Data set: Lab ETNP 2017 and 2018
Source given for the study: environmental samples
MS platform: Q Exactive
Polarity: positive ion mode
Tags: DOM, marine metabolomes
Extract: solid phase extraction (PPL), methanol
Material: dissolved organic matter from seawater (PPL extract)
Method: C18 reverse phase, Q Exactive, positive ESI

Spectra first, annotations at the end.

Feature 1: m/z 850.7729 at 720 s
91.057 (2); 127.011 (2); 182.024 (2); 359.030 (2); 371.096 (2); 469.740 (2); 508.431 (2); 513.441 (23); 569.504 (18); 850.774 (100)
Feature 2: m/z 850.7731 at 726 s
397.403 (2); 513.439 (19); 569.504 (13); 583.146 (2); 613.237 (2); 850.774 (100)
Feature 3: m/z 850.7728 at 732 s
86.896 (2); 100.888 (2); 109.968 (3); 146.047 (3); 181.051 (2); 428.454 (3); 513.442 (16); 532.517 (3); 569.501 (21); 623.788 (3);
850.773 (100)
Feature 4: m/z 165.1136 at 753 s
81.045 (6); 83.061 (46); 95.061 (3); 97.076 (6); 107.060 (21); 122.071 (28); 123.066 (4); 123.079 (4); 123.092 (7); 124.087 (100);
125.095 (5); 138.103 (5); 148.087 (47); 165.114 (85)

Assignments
1 (850.7729): No annotation.
2 (850.7731): No confident match or formula.
3 (850.7728): Not annotated.
4 (165.1136): Composition C8H13N4+; not identified further.
